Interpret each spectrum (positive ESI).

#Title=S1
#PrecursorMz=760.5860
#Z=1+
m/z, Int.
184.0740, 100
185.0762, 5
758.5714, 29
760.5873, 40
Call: PC 34:1, C42H82NO8P, [M+H]+; phosphatidylcholine by its class-specific fragments. It comes off at 549 s.
Peak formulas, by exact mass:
184.0740 = C5H15NO4P+
760.5873 = C42H83NO8P+ precursor

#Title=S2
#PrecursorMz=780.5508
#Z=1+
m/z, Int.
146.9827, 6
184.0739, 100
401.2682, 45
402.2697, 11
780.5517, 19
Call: Likely formula C44H78NO8P ([M+H]+, ion C44H79NO8P+). Likely class: Glycerophospholipids. It comes off at 577 s.
Peak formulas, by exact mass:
184.0739 = C5H15NO4P+
780.5517 = C44H79NO8P+ precursor

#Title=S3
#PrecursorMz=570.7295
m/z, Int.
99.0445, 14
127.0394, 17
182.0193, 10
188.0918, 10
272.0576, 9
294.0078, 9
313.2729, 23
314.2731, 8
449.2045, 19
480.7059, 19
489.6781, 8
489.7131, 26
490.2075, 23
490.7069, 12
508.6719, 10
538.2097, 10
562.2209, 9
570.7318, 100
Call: No annotation. It comes off at 450 s.

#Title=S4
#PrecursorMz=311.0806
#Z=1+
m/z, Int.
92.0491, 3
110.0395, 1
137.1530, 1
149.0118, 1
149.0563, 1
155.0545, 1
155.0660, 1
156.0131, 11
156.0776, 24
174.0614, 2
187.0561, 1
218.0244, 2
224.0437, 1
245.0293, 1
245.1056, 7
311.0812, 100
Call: [M+H]+ of C12H14N4O4S: Sulfadimethoxine, COc1cc(NS(=O)(=O)c2ccc(N)cc2)nc(OC)n1, or an isomer much like it. Likely class: Benzene and substituted derivatives. It comes off at 292 s.
Peak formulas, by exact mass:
92.0491 = C6H6N+
149.0563 = C4H9N2O4+
156.0776 = C6H10N3O2+
218.0244 = C6H8N3O4S+ (loss of C6H7N)
245.1056 = C12H13N4O2+ (loss of H2O2S)
311.0812 = C12H15N4O4S+ precursor
Candidates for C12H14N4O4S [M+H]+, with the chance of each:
36% Sulfadimethoxine, COc1cc(NS(=O)(=O)c2ccc(N)cc2)nc(OC)n1
9% sulphamoprine, COc1cc(OC)nc(NS(=O)(=O)c2ccc(N)cc2)n1
5% Sulfadoxine, COc1ncnc(NS(=O)(=O)c2ccc(N)cc2)c1OC
50% not listed

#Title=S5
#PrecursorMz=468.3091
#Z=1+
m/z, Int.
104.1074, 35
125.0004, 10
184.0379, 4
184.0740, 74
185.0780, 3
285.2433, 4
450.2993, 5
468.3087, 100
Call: lysophosphatidylcholine; LPC 14:0; C22H46NO7P; [M+H]+. It comes off at 448 s.
Peak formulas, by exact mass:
104.1074 = C5H14NO+
125.0004 = C2H6O4P+
184.0379 = C4H11NO5P+
184.0740 = C5H15NO4P+
285.2433 = C17H33O3+
450.2993 = C22H45NO6P+ (loss of H2O)
468.3087 = C22H47NO7P+ precursor

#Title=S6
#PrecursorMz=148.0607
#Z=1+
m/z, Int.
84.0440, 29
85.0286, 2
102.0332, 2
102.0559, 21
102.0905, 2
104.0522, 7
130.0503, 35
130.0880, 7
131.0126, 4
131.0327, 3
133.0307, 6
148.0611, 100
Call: C5H9NO4, seen as [M+H]+; assigned to glutamic acid, NC(CCC(=O)O)C(=O)O. Likely class: Carboxylic acids and derivatives. It comes off at 20 s.
Peak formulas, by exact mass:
84.0440 = C4H6NO+ (loss of CH2O2 + H2O)
85.0286 = C4H5O2+ (loss of CH5NO2)
102.0559 = C4H8NO2+ (loss of CH2O2)
130.0503 = C5H8NO3+ (loss of H2O)
148.0611 = C5H10NO4+ precursor
Candidates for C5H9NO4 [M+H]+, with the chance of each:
93% glutamic acid, NC(CCC(=O)O)C(=O)O
7% not listed

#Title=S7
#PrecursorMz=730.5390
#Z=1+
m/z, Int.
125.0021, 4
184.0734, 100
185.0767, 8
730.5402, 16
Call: Lipid: PC 32:2 (C40H76NO8P, [M+H]+). Only the total of carbons and double bonds is known. It comes off at 600 s.
Peak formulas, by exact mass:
184.0734 = C5H15NO4P+
730.5402 = C40H77NO8P+ precursor

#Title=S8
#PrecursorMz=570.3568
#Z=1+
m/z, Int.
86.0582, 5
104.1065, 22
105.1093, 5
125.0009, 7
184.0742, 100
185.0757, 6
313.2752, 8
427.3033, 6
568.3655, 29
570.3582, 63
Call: lysophosphatidylcholine; LPC 22:5; C30H52NO7P; [M+H]+. It comes off at 504 s.
Peak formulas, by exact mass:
104.1065 = C5H14NO+
125.0009 = C2H6O4P+
184.0742 = C5H15NO4P+
313.2752 = C19H37O3+
570.3582 = C30H53NO7P+ precursor

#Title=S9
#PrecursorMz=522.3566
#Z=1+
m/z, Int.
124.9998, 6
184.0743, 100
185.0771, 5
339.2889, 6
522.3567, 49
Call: Ion formula C26H53NO7P+; adduct and structure open. Likely class: Glycerophospholipids. It comes off at 501 s.
Peak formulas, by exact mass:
124.9998 = C2H6O4P+
184.0743 = C5H15NO4P+
339.2889 = C21H39O3+
522.3567 = C26H53NO7P+ precursor

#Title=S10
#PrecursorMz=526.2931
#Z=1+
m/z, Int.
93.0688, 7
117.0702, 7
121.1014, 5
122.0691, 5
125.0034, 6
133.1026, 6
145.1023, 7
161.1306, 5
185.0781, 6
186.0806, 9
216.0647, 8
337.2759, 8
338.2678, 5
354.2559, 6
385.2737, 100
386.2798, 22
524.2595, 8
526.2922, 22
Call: Lipid: LPE 22:6 (C27H44NO7P, [M+H]+). It comes off at 473 s.
Peak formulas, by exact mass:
117.0702 = C9H9+
121.1014 = C9H13+
133.1026 = C10H13+
145.1023 = C11H13+
216.0647 = C5H15NO6P+
337.2759 = C21H37O3+
526.2922 = C27H45NO7P+ precursor

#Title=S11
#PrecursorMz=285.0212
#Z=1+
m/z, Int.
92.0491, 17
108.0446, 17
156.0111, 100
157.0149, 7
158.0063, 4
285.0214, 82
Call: Putatively Sulfachloropyridazine (C10H9ClN4O2S, [M+H]+): Nc1ccc(S(=O)(=O)Nc2ccc(Cl)nn2)cc1 Alternative with the same formula: Sulfaclozine (Nc1ccc(S(=O)(=O)Nc2cncc(Cl)n2)cc1). Class: Benzene and substituted derivatives. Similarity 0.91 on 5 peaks. It comes off at 236 s.
Peak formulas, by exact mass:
92.0491 = C6H6N+
108.0446 = C6H6NO+
156.0111 = C6H6NO2S+
285.0214 = C10H10ClN4O2S+ precursor

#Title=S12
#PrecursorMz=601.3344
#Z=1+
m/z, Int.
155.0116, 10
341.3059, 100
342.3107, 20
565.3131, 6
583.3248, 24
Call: Lipid LPI 18:0 (C27H53O12P, [M+H]+); chains and positions are not fixed. It comes off at 532 s.
Peak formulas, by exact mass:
155.0116 = C3H8O5P+
341.3059 = C21H41O3+
565.3131 = C27H50O10P+ (loss of 2 H2O)
583.3248 = C27H52O11P+ (loss of H2O)

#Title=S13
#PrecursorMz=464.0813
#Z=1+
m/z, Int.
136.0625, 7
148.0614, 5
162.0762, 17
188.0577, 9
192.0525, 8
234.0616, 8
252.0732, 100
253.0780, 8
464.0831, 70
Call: 2-[[9-[(2S,3S,4R,5R)-3,4-dihydroxy-5-(phosphonooxymethyl)oxolan-2-yl]purin-6-yl]amino]butanedioic acid, C14H18N5O11P, [M+H]+, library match (level 2). SMILES n1cn(C2OC(COP(=O)(O)O)C(O)C2O)c2ncnc(NC(CC(=O)O)C(=O)O)c12 No standard was run, so an isomer is possible. It comes off at 53 s.
Peak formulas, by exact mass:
136.0625 = C5H6N5+ protonated adenine
162.0762 = C6H12NO4+
188.0577 = C8H6N5O+
192.0525 = C7H6N5O2+
464.0831 = C14H19N5O11P+ precursor

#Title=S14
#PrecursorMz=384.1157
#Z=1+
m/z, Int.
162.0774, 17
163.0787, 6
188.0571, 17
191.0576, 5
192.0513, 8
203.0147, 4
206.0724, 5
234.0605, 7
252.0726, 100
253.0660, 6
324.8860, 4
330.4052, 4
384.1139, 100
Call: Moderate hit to S-N6-succinyladenosine, O=C(O)CC(Nc1ncnc2c1ncn2C1OC(CO)C(O)C1O)C(=O)O; C14H17N5O8 as [M+H]+. The formula is firmer than the structure. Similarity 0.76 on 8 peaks. It comes off at 88 s.
Peak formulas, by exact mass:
206.0724 = C13H8N3+
384.1139 = C14H18N5O8+ precursor

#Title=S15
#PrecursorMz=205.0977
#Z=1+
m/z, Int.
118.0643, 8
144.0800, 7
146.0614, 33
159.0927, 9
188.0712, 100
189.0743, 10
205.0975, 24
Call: Level 2: Tryptophan | C11H12N2O2 | [M+H]+ | C(N)(Cc1c[nH]c2ccccc12)C(=O)O The isomer O=C(O)CNCc1c[nH]c2ccccc12 fits about as well. Class: Indoles and derivatives. It comes off at 110 s.
Peak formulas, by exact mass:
146.0614 = C9H8NO+ (loss of C2H5NO)
159.0927 = C10H11N2+ (loss of CH2O2)
188.0712 = C11H10NO2+ (loss of NH3)
205.0975 = C11H13N2O2+ precursor

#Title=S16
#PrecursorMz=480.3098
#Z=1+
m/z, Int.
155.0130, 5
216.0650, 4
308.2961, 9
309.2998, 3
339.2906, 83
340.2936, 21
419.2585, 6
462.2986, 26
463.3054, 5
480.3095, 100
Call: Fragments are those of a lysophosphatidylethanolamine. Mass fits LPE 18:1, C23H46NO7P, as [M+H]+. It comes off at 502 s.
Peak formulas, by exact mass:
308.2961 = C20H38NO+
339.2906 = C21H39O3+
419.2585 = C21H40O6P+ (loss of C2H7NO)
462.2986 = C23H45NO6P+ (loss of H2O)
480.3095 = C23H47NO7P+ precursor

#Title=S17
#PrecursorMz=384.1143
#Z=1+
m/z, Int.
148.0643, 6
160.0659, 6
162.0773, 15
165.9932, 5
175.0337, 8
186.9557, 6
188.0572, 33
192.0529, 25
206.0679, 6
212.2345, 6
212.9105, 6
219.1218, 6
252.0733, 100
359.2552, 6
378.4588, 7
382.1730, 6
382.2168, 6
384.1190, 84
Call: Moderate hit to S-N6-succinyladenosine, c1nc(NC(CC(=O)O)C(=O)O)c2ncn(C3OC(CO)C(O)C3O)c2n1; C14H17N5O8 as [M+H]+. The formula is firmer than the structure. Belongs to Purine nucleosides. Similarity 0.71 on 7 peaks. It comes off at 55 s.
Peak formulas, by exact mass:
188.0572 = C8H6N5O+
192.0529 = C7H6N5O2+
206.0679 = C8H8N5O2+
252.0733 = C9H10N5O4+
384.1190 = C14H18N5O8+ precursor

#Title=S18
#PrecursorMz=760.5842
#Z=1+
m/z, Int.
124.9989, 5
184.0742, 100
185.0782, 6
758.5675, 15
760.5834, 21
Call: [M+H]+ of PC 34:1, C42H82NO8P (rule-based lipid annotation). Sum composition; the individual chains are not resolved. It comes off at 484 s.
Peak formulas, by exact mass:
184.0742 = C5H15NO4P+
760.5834 = C42H83NO8P+ precursor

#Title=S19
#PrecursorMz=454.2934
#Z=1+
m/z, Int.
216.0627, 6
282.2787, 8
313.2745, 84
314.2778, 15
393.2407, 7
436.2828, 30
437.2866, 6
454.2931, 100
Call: LPE 16:0, C21H44NO7P, [M+H]+; lysophosphatidylethanolamine by its class-specific fragments. It comes off at 491 s.
Peak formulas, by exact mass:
216.0627 = C5H15NO6P+
282.2787 = C18H36NO+
313.2745 = C19H37O3+
393.2407 = C19H38O6P+ (loss of C2H7NO)
436.2828 = C21H43NO6P+ (loss of H2O)
454.2931 = C21H45NO7P+ precursor

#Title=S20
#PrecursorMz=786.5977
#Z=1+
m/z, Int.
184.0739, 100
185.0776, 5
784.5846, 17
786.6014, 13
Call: Ion formula C44H85NO8P+; adduct and structure open. Likely class: Glycerophospholipids. It comes off at 593 s.
Peak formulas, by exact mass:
184.0739 = C5H15NO4P+
786.6014 = C44H85NO8P+ precursor

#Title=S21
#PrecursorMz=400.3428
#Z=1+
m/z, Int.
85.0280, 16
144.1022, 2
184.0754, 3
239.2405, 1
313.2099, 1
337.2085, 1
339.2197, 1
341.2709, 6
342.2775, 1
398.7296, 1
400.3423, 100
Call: CAR 16:0, C23H45NO4, [M+H]+; acylcarnitine by its class-specific fragments. The spectrum gives chain length, not branching or attachment site. It comes off at 518 s.
Peak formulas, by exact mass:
85.0280 = C4H5O2+
144.1022 = C7H14NO2+
341.2709 = C20H37O4+ (loss of C3H9N)
400.3423 = C23H46NO4+ precursor

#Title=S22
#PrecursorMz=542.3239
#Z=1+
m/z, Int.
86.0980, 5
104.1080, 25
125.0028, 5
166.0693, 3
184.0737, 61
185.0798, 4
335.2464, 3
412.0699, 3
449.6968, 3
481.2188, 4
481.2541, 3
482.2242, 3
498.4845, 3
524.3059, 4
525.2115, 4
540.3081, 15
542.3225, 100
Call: Lipid: LPC 20:5 (C28H48NO7P, [M+H]+). It comes off at 459 s.
Peak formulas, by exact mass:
104.1080 = C5H14NO+
184.0737 = C5H15NO4P+
542.3225 = C28H49NO7P+ precursor

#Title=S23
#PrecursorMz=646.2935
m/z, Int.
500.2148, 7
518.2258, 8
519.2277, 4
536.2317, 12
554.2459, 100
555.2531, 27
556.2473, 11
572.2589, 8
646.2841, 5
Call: Not annotated. It comes off at 337 s.

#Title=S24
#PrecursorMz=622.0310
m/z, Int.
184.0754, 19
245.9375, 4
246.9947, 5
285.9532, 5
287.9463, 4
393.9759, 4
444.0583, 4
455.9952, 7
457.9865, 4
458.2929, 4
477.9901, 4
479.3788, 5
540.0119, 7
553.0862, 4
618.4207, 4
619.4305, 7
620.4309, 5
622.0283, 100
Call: Unknown. It comes off at 557 s.

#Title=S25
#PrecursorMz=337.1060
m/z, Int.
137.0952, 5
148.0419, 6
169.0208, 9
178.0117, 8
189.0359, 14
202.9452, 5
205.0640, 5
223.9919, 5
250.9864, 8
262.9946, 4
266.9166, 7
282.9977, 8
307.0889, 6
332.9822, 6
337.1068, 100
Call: Unknown. It comes off at 60 s.

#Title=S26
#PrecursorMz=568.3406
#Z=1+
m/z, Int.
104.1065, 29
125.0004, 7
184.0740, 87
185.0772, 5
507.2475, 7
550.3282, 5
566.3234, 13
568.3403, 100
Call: Fragments are those of a lysophosphatidylcholine. Mass fits LPC 22:6, C30H50NO7P, as [M+H]+. The chain is known only by its carbons and double bonds. It comes off at 480 s.
Peak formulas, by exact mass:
104.1065 = C5H14NO+
125.0004 = C2H6O4P+
184.0740 = C5H15NO4P+
550.3282 = C30H49NO6P+ (loss of H2O)
568.3403 = C30H51NO7P+ precursor

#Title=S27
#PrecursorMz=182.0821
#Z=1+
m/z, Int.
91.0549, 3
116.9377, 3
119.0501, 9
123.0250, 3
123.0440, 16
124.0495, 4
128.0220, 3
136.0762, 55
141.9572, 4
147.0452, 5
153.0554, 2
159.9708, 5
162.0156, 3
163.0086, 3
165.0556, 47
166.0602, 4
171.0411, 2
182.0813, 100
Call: Level 3: C9H11NO3 | [M+H]+ | Tyrosine or isomer | NC(Cc1ccc(O)cc1)C(=O)O. Compound class: Organic acids and derivatives > Carboxylic acids and derivatives. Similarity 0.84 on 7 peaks. It comes off at 25 s.
Peak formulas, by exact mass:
91.0549 = C7H7+ (loss of C2H5NO3)
119.0501 = C8H7O+ (loss of CH5NO2)
123.0440 = C7H7O2+ (loss of C2H5NO)
136.0762 = C8H10NO+ (loss of CH2O2)
147.0452 = C9H7O2+ (loss of H2O + NH3)
165.0556 = C9H9O3+ (loss of NH3)
182.0813 = C9H12NO3+ precursor

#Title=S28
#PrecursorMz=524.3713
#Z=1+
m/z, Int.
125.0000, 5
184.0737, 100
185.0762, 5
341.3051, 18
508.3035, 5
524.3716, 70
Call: Ion formula C26H55NO7P+; adduct and structure open. Likely class: Glycerophospholipids. It comes off at 534 s.
Peak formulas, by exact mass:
125.0000 = C2H6O4P+
184.0737 = C5H15NO4P+
341.3051 = C21H41O3+
524.3716 = C26H55NO7P+ precursor

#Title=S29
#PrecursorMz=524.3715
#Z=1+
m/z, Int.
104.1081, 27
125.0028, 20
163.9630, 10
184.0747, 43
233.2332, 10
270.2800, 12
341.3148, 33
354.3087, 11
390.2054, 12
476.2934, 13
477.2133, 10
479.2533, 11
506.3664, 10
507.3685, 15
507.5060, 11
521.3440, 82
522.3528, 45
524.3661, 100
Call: LPC 18:0, C26H54NO7P, [M+H]+; lysophosphatidylcholine by its class-specific fragments. The spectrum gives chain length, not branching or attachment site. It comes off at 558 s.
Peak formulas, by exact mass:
104.1081 = C5H14NO+
184.0747 = C5H15NO4P+
270.2800 = C17H36NO+

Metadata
Organism: Mus musculus
Acquired on: Bruker impact HD (Q-TOF)
Preparation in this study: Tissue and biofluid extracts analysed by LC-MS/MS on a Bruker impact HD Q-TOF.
Time: embryonic day 17.5
Material: fetal liver
Treatment: poly(I:C) (maternal immune stimulation)
Project: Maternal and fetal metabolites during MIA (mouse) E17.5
